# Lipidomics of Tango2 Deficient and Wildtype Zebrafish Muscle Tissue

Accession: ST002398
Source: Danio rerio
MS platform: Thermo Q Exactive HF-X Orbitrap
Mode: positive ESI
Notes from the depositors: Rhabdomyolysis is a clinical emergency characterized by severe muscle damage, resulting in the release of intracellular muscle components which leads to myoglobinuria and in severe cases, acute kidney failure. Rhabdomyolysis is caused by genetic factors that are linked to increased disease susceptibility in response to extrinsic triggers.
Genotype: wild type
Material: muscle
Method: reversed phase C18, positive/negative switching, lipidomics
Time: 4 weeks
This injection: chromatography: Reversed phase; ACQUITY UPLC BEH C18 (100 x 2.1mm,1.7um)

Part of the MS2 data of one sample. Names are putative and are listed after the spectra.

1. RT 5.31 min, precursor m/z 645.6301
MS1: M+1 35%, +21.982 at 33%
83.0862 <3>;
89.0603 <4>;
100.1126 <54> <C6H14N+>;
117.1390 <11> <C6H17N2+>;
133.0855 <2>;
217.1495 <4>;
364.3578 <24> <C24H46NO+>;
381.3843 <100> <C24H49N2O+>;
645.6307 <21> <C42H81N2O2+ (precursor)>
2. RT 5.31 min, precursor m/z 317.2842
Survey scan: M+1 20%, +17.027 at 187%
55.0549 <3> <C4H7+>;
67.0550 <9> <C5H7+>;
69.0706 <5> <C5H9+>;
79.0549 <7> <C6H7+>;
81.0705 <17> <C6H9+>;
83.0860 <5> <C6H11+>;
93.0705 <17> <C7H9+>;
95.0861 <21> <C7H11+>;
97.1018 <3> <C7H13+>;
105.0705 <3> <C8H9+>;
107.0860 <20> <C8H11+>;
109.1016 <13> <C8H13+>;
119.0858 <3> <C9H11+ loss of C13H26O>;
121.1015 <27> <C9H13+ loss of C13H24O>;
123.1173 <6> <C9H15+ loss of C13H22O>;
131.0859 <3> <C10H11+ loss of C12H26O>;
133.1013 <4> <C10H13+ loss of C12H24O>;
135.1170 <28> <C10H15+ loss of C12H22O>;
145.1014 <4> <C11H13+ loss of C11H24O>;
147.1166 <3> <C11H15+ loss of C11H22O>;
149.1327 <20> <C11H17+ loss of C11H20O>;
159.1169 <3> <C12H15+ loss of C10H22O>;
163.1484 <10> <C12H19+ loss of C10H18O>;
173.1326 <2> <C13H17+ loss of C9H20O>;
177.1639 <3> <C13H21+ loss of C9H16O>;
261.2220 <3> <C18H29O+ loss of C4H8>;
299.2731 <4>;
317.2841 <100> <C22H37O+ (precursor)>
3. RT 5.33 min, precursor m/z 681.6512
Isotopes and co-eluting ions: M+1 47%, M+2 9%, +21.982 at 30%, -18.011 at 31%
57.0706 <3>;
71.0862 <3>;
81.0706 <2>;
83.0861 <2>;
87.0445 <2>;
89.0605 <9>;
95.0857 <3>;
100.1126 <37> <C6H14N+>;
105.0705 <24> <C8H9+>;
109.1016 <2>;
117.0703 <3>;
117.1394 <6> <C6H17N2+>;
122.0968 <7> <C8H12N+>;
131.0859 <4> <C10H11+>;
133.0863 <6>;
184.0735 <5>;
355.2994 <2>;
364.3583 <22> <C24H46NO+>;
381.3844 <100> <C24H49N2O+>;
384.3272 <15>;
384.3799 <2>;
400.3227 <9>;
401.3530 <3>;
417.3491 <9>;
645.6305 <74> <C42H81N2O2+ loss of 2 H2O>
4. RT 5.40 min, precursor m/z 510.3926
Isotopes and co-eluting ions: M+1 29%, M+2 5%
60.0815 <3> <C3H10N+>;
86.0971 <7> <C5H12N+>;
104.1075 <100> <C5H14NO+>;
125.0002 <5> <C2H6O4P+>;
184.0737 <18> <C5H15NO4P+>;
510.3931 <19> <C26H57NO6P+ (precursor)>
5. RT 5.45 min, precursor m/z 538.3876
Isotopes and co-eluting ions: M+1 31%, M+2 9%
60.0814 <3>;
86.0971 <10> <C5H12N+>;
104.1075 <73> <C5H14NO+>;
125.0002 <3>;
184.0737 <100> <C5H15NO4P+>;
301.6815 <2>;
355.3192 <2>;
520.3781 <8> <C27H55NO6P+ loss of H2O>;
538.3881 <16> <C27H57NO7P+ (precursor)>
6. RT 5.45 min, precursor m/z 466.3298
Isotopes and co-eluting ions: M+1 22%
57.0707 <2>;
71.0862 <2>;
84.0817 <4> <C5H10N+>;
89.0605 <6>;
133.0865 <3>;
294.3159 <100> <C20H40N+ loss of C3H9O6P>;
312.3263 <37> <C20H42NO+ loss of C3H7O5P>;
392.2911 <7>;
448.3192 <14> <C23H47NO5P+ loss of H2O>;
466.3334 <16> <C23H49NO6P+ (precursor)>
7. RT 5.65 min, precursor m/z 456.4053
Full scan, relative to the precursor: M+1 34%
57.0706 <3>;
60.0815 <13> <C3H10N+>;
71.0862 <3>;
85.0290 <100> <C4H5O2+>;
102.0919 <2>;
120.1022 <8> <C5H14NO2+>;
144.1024 <3>;
397.3333 <8> <C24H45O4+ loss of C3H9N>;
456.4076 <64> <C27H54NO4+ (precursor)>
8. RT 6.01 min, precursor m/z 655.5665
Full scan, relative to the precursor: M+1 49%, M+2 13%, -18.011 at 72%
57.0707 <13> <C4H9+>;
67.0549 <10> <C5H7+>;
81.0705 <21> <C6H9+>;
83.0862 <12> <C6H11+>;
95.0860 <26> <C7H11+>;
105.0703 <10> <C8H9+>;
107.0860 <20> <C8H11+>;
109.1017 <31> <C8H13+>;
119.0859 <10> <C9H11+>;
121.1014 <13> <C9H13+>;
123.1169 <12> <C9H15+>;
133.1009 <14> <C10H13+>;
135.1171 <10> <C10H15+>;
145.1014 <28> <C11H13+>;
147.1170 <21> <C11H15+>;
157.1015 <10> <C12H13+>;
159.1171 <35> <C12H15+>;
161.1324 <13> <C12H17+>;
171.1172 <10> <C13H15+>;
173.1327 <16> <C13H17+>;
199.1483 <19> <C15H19+>;
213.1643 <20> <C16H21+>;
216.9262 <14>;
227.1793 <12>;
253.1950 <24>;
255.2107 <13>;
381.3151 <18>;
637.5563 <100> <C43H73O3+ loss of H2O>
9. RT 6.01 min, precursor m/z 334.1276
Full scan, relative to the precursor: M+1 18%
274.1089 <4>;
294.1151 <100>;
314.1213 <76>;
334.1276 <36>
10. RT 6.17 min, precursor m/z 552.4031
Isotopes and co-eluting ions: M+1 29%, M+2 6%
60.0815 <3>;
86.0971 <9> <C5H12N+>;
104.1075 <75> <C5H14NO+>;
125.0001 <3>;
184.0737 <100> <C5H15NO4P+>;
217.1039 <4>;
369.3350 <2>;
534.3909 <7>;
552.4041 <16> <C28H59NO7P+ (precursor)>
11. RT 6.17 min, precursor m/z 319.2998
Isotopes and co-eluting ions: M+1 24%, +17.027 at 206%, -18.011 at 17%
55.0550 <4> <C4H7+>;
57.0707 <5> <C4H9+>;
67.0550 <33> <C5H7+>;
69.0706 <10> <C5H9+>;
71.0864 <4> <C5H11+>;
79.0550 <5> <C6H7+>;
81.0705 <59> <C6H9+>;
83.0862 <11> <C6H11+>;
93.0705 <7> <C7H9+>;
95.0861 <69> <C7H11+>;
97.1018 <9> <C7H13+>;
105.0702 <3> <C8H9+>;
107.0860 <7> <C8H11+>;
109.1017 <54> <C8H13+>;
111.1171 <3> <C8H15+>;
121.1016 <13> <C9H13+ loss of C13H26O>;
123.1172 <29> <C9H15+ loss of C13H24O>;
133.1011 <5> <C10H13+ loss of C12H26O>;
135.1170 <10> <C10H15+ loss of C12H24O>;
137.1328 <16> <C10H17+ loss of C12H22O>;
147.1171 <4> <C11H15+ loss of C11H24O>;
149.1331 <6> <C11H17+ loss of C11H22O>;
151.1483 <9> <C11H19+ loss of C11H20O>;
161.1326 <4> <C12H17+ loss of C10H22O>;
165.1642 <5> <C12H21+ loss of C10H18O>;
216.1151 <5>;
301.2895 <11> <C22H37+ loss of H2O>;
319.3000 <100> <C22H39O+ (precursor)>
12. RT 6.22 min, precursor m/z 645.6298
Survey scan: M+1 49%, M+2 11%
55.0551 <2>;
83.0862 <3>;
89.0605 <3>;
100.1126 <53> <C6H14N+>;
117.1391 <11> <C6H17N2+>;
253.1955 <3>;
364.3578 <25> <C24H46NO+>;
381.3844 <100> <C24H49N2O+>;
477.2219 <3>;
533.2852 <3>;
589.3405 <6>;
645.6350 <18> <C42H81N2O2+ (precursor)>
13. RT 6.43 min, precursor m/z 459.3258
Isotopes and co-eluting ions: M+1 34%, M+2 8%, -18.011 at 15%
69.0707 <20> <C5H9+>;
81.0705 <11> <C6H9+>;
95.0862 <18> <C7H11+>;
97.0653 <8> <C6H9O+>;
107.0858 <6> <C8H11+>;
109.1016 <7> <C8H13+>;
113.0966 <16> <C7H13O+>;
119.0496 <22> <C8H7O+>;
119.0859 <12> <C9H11+>;
121.1014 <10> <C9H13+>;
133.0651 <49> <C9H9O+>;
133.1015 <9> <C10H13+>;
137.0964 <10> <C9H13O+>;
139.1119 <16> <C9H15O+>;
147.1172 <8> <C11H15+>;
157.1018 <15> <C12H13+>;
165.1275 <7> <C11H17O+>;
171.1171 <8> <C13H15+>;
185.1328 <8> <C14H17+>;
189.1279 <20> <C13H17O+>;
191.1434 <10> <C13H19O+>;
203.1432 <40> <C14H19O+>;
215.1434 <11> <C15H19O+>;
255.1746 <8> <C18H23O+>;
269.1896 <7>;
307.2059 <8> <C22H27O+ loss of C10H16O>;
441.3120 <8>;
459.3253 <100> <C32H43O2+ (precursor)>
14. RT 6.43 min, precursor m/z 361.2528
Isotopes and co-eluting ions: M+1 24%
69.0706 <4> <C5H9+>;
81.0707 <3> <C6H9+>;
95.0863 <4> <C7H11+>;
119.0857 <4> <C9H11+>;
121.1018 <3> <C9H13+>;
133.0652 <6> <C9H9O+>;
133.1016 <2> <C10H13+>;
137.0963 <4> <C9H13O+>;
139.1121 <4> <C9H15O+>;
145.1015 <5> <C11H13+>;
157.1015 <8> <C12H13+>;
159.1171 <6> <C12H15+>;
171.1172 <6> <C13H15+ loss of C13H18O>;
185.1330 <3> <C14H17+ loss of C12H16O>;
195.1170 <3> <C15H15+ loss of C11H18O>;
197.1331 <4> <C15H17+ loss of C11H16O>;
203.1431 <6> <C14H19O+ loss of C12H14>;
209.1327 <9> <C16H17+ loss of C10H16O>;
210.1408 <4> <C16H18+•>;
215.1438 <6> <C15H19O+ loss of C11H14>;
221.1335 <2> <C17H17+ loss of C9H16O>;
223.1485 <6> <C17H19+ loss of C9H14O>;
235.1483 <2> <C18H19+ loss of C8H14O>;
287.1793 <3>;
291.1749 <8> <C21H23O+ loss of C5H10>;
305.1899 <4>;
343.2414 <4>;
361.2530 <100> <C26H33O+ (precursor)>
15. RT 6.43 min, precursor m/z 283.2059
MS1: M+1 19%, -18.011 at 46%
69.0706 <6> <C5H9+>;
81.0705 <4> <C6H9+>;
93.0704 <9> <C7H9+ loss of C13H18O>;
95.0860 <6> <C7H11+ loss of C13H16O>;
107.0858 <4> <C8H11+ loss of C12H16O>;
113.0964 <3> <C7H13O+ loss of C13H14>;
119.0859 <3> <C9H11+ loss of C11H16O>;
121.1017 <4> <C9H13+ loss of C11H14O>;
131.0854 <3> <C10H11+ loss of C10H16O>;
133.0651 <6> <C9H9O+ loss of C11H18>;
137.0963 <4> <C9H13O+ loss of C11H14>;
145.1014 <6> <C11H13+ loss of C9H14O>;
147.1171 <3> <C11H15+ loss of C9H12O>;
157.1013 <3> <C12H13+ loss of C8H14O>;
159.1168 <2> <C12H15+ loss of C8H12O>;
171.1170 <5> <C13H15+ loss of C7H12O>;
185.1328 <3> <C14H17+ loss of C6H10O>;
189.1274 <2> <C13H17O+ loss of C7H10>;
191.1437 <3> <C13H19O+ loss of C7H8>;
199.1482 <2> <C15H19+ loss of C5H8O>;
203.1433 <6> <C14H19O+ loss of C6H8>;
209.1330 <9> <C16H17+ loss of C4H10O>;
213.1277 <11> <C15H17O+ loss of C5H10>;
223.1492 <2> <C17H19+ loss of C3H8O>;
225.1647 <2> <C17H21+ loss of C3H6O>;
227.1435 <9> <C16H19O+ loss of C4H8>;
265.1953 <7> <C20H25+ loss of H2O>;
283.2058 <100> <C20H27O+ (precursor)>
16. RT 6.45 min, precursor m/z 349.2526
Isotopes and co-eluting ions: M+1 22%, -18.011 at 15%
69.0706 <5> <C5H9+>;
81.0706 <3> <C6H9+>;
95.0862 <9> <C7H11+>;
113.0965 <11> <C7H13O+>;
119.0859 <5> <C9H11+>;
133.0651 <18> <C9H9O+>;
133.1013 <4> <C10H13+>;
145.1014 <16> <C11H13+>;
147.1174 <5> <C11H15+>;
157.1014 <12> <C12H13+ loss of C13H20O>;
159.1173 <5> <C12H15+ loss of C13H18O>;
169.0690 <3>;
185.1330 <3> <C14H17+ loss of C11H16O>;
187.0793 <3>;
187.1483 <3> <C14H19+ loss of C11H14O>;
197.1326 <7> <C15H17+ loss of C10H16O>;
199.1482 <3> <C15H19+ loss of C10H14O>;
203.1434 <19> <C14H19O+ loss of C11H14>;
211.1484 <4> <C16H19+ loss of C9H14O>;
215.1429 <4>;
217.9032 <3>;
237.1636 <4>;
246.2406 <3>;
275.1798 <3> <C21H23+ loss of C4H10O>;
279.1745 <5> <C20H23O+ loss of C5H10>;
293.1897 <4>;
331.2421 <6> <C25H31+ loss of H2O>;
349.2530 <100> <C25H33O+ (precursor)>
17. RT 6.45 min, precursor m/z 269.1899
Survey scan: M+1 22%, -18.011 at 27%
69.0706 <6> <C5H9+>;
93.0703 <1> <C7H9+ loss of C12H16O>;
95.0859 <1> <C7H11+ loss of C12H14O>;
97.0652 <1> <C6H9O+ loss of C13H16>;
107.0861 <2> <C8H11+ loss of C11H14O>;
109.1018 <1> <C8H13+ loss of C11H12O>;
111.0444 <1>;
119.0860 <5> <C9H11+ loss of C10H14O>;
121.1015 <4> <C9H13+ loss of C10H12O>;
131.0855 <1> <C10H11+ loss of C9H14O>;
133.1014 <1> <C10H13+ loss of C9H12O>;
137.0963 <4> <C9H13O+ loss of C10H12>;
157.1014 <2> <C12H13+ loss of C7H12O>;
159.1172 <1> <C12H15+ loss of C7H10O>;
163.1119 <8> <C11H15O+ loss of C8H10>;
171.1171 <4> <C13H15+ loss of C6H10O>;
173.1327 <4> <C13H17+ loss of C6H8O>;
185.1329 <3> <C14H17+ loss of C5H8O>;
195.1172 <4> <C15H15+ loss of C4H10O>;
199.1121 <24> <C14H15O+ loss of C5H10>;
209.1325 <2> <C16H17+ loss of C3H8O>;
211.1490 <2> <C16H19+ loss of C3H6O>;
213.1278 <11> <C15H17O+ loss of C4H8>;
217.8852 <2>;
227.1421 <2>;
227.1791 <1>;
251.1794 <4> <C19H23+ loss of H2O>;
269.1902 <100> <C19H25O+ (precursor)>
18. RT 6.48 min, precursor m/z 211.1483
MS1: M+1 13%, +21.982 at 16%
105.0706 <1> <C8H9+ loss of C8H10>;
119.0860 <1> <C9H11+ loss of C7H8>;
155.0858 <2> <C12H11+ loss of C4H8>;
156.0938 <1>;
157.1017 <1> <C12H13+ loss of C4H6>;
168.0929 <1>;
169.1015 <9> <C13H13+ loss of C3H6>;
170.1094 <2> <C13H14+•>;
181.1015 <1> <C14H13+ loss of C2H6>;
182.1093 <1> <C14H14+•>;
183.1174 <4> <C14H15+ loss of C2H4>;
196.1250 <10> <C15H16+•>;
211.1484 <100> <C16H19+ (precursor)>
19. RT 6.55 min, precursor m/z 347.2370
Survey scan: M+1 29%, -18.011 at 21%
69.0706 <5> <C5H9+>;
95.0861 <6> <C7H11+>;
109.1015 <2> <C8H13+>;
113.0963 <4> <C7H13O+>;
119.0858 <4> <C9H11+>;
121.1016 <3> <C9H13+>;
133.0648 <2> <C9H9O+>;
137.0960 <4> <C9H13O+>;
143.0862 <3> <C11H11+>;
145.1013 <3> <C11H13+>;
157.1013 <8> <C12H13+ loss of C13H18O>;
171.1168 <3> <C13H15+ loss of C12H16O>;
183.1170 <3> <C14H15+ loss of C11H16O>;
185.1325 <3> <C14H17+ loss of C11H14O>;
195.1173 <5> <C15H15+ loss of C10H16O>;
196.1248 <2> <C15H16+•>;
203.1435 <3> <C14H19O+ loss of C11H12>;
209.1326 <7> <C16H17+ loss of C9H14O>;
215.1439 <4> <C15H19O+ loss of C10H12>;
221.1327 <2> <C17H17+ loss of C8H14O>;
235.1494 <4> <C18H19+ loss of C7H12O>;
249.1640 <3> <C19H21+ loss of C6H10O>;
273.1637 <7>;
277.1596 <9> <C20H21O+ loss of C5H10>;
289.1954 <2> <C22H25+ loss of C3H6O>;
291.1740 <7>;
329.2259 <6>;
347.2367 <100> <C25H31O+ (precursor)>
20. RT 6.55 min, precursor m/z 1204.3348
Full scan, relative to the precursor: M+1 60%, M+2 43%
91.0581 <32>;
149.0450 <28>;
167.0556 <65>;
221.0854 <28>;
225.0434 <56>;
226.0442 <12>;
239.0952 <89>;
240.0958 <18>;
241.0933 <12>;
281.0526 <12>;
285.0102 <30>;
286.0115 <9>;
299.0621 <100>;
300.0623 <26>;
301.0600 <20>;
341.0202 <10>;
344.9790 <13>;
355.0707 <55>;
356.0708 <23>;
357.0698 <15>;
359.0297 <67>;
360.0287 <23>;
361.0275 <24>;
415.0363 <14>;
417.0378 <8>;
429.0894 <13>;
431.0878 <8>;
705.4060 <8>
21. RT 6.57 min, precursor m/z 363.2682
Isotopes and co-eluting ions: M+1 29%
69.0706 <16> <C5H9+>;
81.0705 <7> <C6H9+>;
95.0861 <19> <C7H11+>;
105.0706 <6> <C8H9+>;
107.0859 <10> <C8H11+>;
119.0859 <21> <C9H11+>;
121.1015 <8> <C9H13+>;
131.0860 <6> <C10H11+>;
133.0651 <31> <C9H9O+>;
133.1015 <8> <C10H13+>;
137.0962 <9> <C9H13O+>;
139.1116 <9> <C9H15O+>;
145.1012 <11> <C11H13+>;
147.1171 <16> <C11H15+>;
157.1016 <9> <C12H13+>;
159.1171 <29> <C12H15+>;
171.1171 <10> <C13H15+ loss of C13H20O>;
173.1330 <12> <C13H17+ loss of C13H18O>;
197.1325 <8> <C15H17+ loss of C11H18O>;
203.1435 <18> <C14H19O+ loss of C12H16>;
211.1483 <17> <C16H19+ loss of C10H16O>;
212.1563 <7> <C16H20+•>;
215.1432 <7> <C15H19O+ loss of C11H16>;
215.9523 <7>;
215.9767 <7>;
225.1646 <8> <C17H21+ loss of C9H14O>;
293.1896 <8>;
363.2689 <100> <C26H35O+ (precursor)>
22. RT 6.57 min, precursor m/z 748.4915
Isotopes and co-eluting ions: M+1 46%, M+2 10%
86.0970 <7> <C5H12N+>;
125.0002 <3>;
184.0736 <100> <C5H15NO4P+>

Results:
1 (645.6301): C42H81N2O2+; most likely C42H80N2O2 as [M+H]+. No structure assigned. Confidence 0.98.
Candidates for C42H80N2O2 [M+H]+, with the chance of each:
- N-[6-[[(Z)-octadec-9-enoyl]amino]hexyl]octadec-9-enamide, CCCCCCCCC=CCCCCCCCC(=O)NCCCCCCNC(=O)CCCCCCCC=CCCCCCCCC: 58%
- not listed: 42%
2 (317.2842): The ion is C22H37O+.
3 (681.6512): C42H85N2O4+; most likely C42H84N2O4 as [M+H]+. No structure assigned. Class: Fatty Acyls. Confidence 0.97.
Candidates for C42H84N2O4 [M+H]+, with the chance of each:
- CCCCCCC(O)CCCCCCCCCCC(=O)NCCCCCCNC(=O)CCCCCCCCCCC(O)CCCCCC: 30%
- not listed: 70%
4 (510.3926): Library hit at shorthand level: LPC O-18:0 | C26H56NO6P | [M+H]+. Branching and the place of the chain on the backbone are not determined. Class: ether lysophosphatidylcholine.
5 (538.3876): LPC 19:0, C27H56NO7P, [M+H]+; lysophosphatidylcholine by its class-specific fragments. The spectrum gives chain length, not branching or attachment site.
6 (466.3298): C23H49NO6P+; most likely C23H48NO6P as [M+H]+. No structure assigned. Class: Glycerophospholipids.
7 (456.4053): [M+H]+ of CAR 20:0, C27H53NO4 (rule-based lipid annotation). Branching and the place of the chain on the backbone are not determined.
8 (655.5665): The ion is C43H75O4+.
9 (334.1276): Not annotated.
10 (552.4031): Level 3: LPC 20:0 | C28H58NO7P | [M+H]+. The spectrum gives chain length, not branching or attachment site.
11 (319.2998): The ion is C22H39O+. Class: Fatty Acyls.
12 (645.6298): C42H81N2O2+; most likely C42H80N2O2 as [M+H]+. No structure assigned. Confidence 0.98.
Candidates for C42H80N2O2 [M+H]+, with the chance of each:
- N-[6-[[(Z)-octadec-9-enoyl]amino]hexyl]octadec-9-enamide, CCCCCCCCC=CCCCCCCCC(=O)NCCCCCCNC(=O)CCCCCCCC=CCCCCCCCC: 58%
- not listed: 42%
13 (459.3258): Best ion formula, uncertain: C32H43O2+. Confidence 0.68.
14 (361.2528): The ion is best explained as C26H33O+.
15 (283.2059): The ion is C20H27O+. Confidence 1.00.
16 (349.2526): Best ion formula, uncertain: C25H33O+.
17 (269.1899): The ion is C19H25O+. Confidence 0.99.
18 (211.1483): The ion is C16H19+.
19 (347.2370): The ion is best explained as C25H31O+.
20 (1204.3348): Unknown.
21 (363.2682): Best ion formula, uncertain: C26H35O+. Confidence 0.80.
22 (748.4915): [M+H]+ of PC 34:7, C42H70NO8P (rule-based lipid annotation). Only the total of carbons and double bonds is known.
